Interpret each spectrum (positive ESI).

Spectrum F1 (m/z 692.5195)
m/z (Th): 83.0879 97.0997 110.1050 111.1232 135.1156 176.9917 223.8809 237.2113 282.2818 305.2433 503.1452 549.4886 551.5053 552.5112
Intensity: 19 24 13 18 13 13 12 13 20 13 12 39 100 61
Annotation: Fragments are those of a phosphatidylethanolamine. Mass fits PE 32:0, C37H74NO8P, as [M+H]+. Sum composition; the individual chains are not resolved. Retention time: 8.2 min.
Assigned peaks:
97.0997: C7H13+
135.1156: C10H15+
549.4886: C35H65O4+ (loss of C2H10NO4P)
551.5053: C35H67O4+ (loss of C2H8NO4P)

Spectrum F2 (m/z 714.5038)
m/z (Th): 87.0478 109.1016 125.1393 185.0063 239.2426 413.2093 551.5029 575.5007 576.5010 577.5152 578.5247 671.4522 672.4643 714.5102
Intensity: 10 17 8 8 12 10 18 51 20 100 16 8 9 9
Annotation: Lipid PE 32:0 (C37H74NO8P, [M+Na]+); chains and positions are not fixed. Another ion of the same compound would help confirm this. Confidence 0.91. Retention time: 8.9 min.
Assigned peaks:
109.1016: C8H13+
575.5007: C35H68NaO4+ (loss of C2H6NO4P)
576.5010: C36H66NO4+ (loss of CH8NaO4P)
577.5152: C35H70NaO4+ (loss of C2H4NO4P)
578.5247: C33H73NO4P+ (loss of C4HNaO4)
714.5102: C37H74NNaO8P+ (precursor)

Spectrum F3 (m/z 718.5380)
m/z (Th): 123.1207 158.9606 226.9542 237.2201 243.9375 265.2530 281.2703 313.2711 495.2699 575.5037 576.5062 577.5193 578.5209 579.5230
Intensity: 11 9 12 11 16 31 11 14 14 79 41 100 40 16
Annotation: PE 34:1, C39H76NO8P, [M+H]+; phosphatidylethanolamine by its class-specific fragments. Sum composition; the individual chains are not resolved. Retention time: 13.2 min.
Assigned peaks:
237.2201: C16H29O+
265.2530: C18H33O+
313.2711: C19H37O3+
575.5037: C37H67O4+ (loss of C2H10NO4P)
576.5062: C33H71NO4P+ (loss of C6H6O4)
577.5193: C37H69O4+ (loss of C2H8NO4P)

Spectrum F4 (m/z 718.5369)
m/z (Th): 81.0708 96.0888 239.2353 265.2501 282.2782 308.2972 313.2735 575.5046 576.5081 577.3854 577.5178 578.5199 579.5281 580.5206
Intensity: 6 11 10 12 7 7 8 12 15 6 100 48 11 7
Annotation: PE 34:1, C39H76NO8P, [M+H]+; phosphatidylethanolamine by its class-specific fragments. Only the total of carbons and double bonds is known. Retention time: 8.6 min.
Assigned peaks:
81.0708: C6H9+
239.2353: C16H31O+
265.2501: C18H33O+
282.2782: C18H36NO+
313.2735: C19H37O3+
575.5046: C37H67O4+ (loss of C2H10NO4P)
576.5081: C33H71NO4P+ (loss of C6H6O4)
577.3854: C30H58O8P+ (loss of C9H19N)
577.5178: C37H69O4+ (loss of C2H8NO4P)

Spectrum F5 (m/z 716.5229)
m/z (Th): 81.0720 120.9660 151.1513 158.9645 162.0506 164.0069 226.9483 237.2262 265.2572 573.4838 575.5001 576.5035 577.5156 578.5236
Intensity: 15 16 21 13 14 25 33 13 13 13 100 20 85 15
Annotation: Lipid: PE 34:2 (C39H74NO8P, [M+H]+). Retention time: 13.1 min.
Assigned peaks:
573.4838: C37H65O4+ (loss of C2H10NO4P)
575.5001: C37H67O4+ (loss of C2H8NO4P)
577.5156: C37H69O4+ (loss of C2H6NO4P)

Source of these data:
Species named by the depositors: Homo sapiens
Acquired on: maXis
Preparation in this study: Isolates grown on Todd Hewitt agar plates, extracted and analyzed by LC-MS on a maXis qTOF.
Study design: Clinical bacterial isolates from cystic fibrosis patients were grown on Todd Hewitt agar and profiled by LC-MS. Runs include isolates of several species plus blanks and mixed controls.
This injection: medium: Todd Hewitt agar; material: clinical isolate from cystic fibrosis patient
Title: CF Strains Todd Hewitt Agar
Accession: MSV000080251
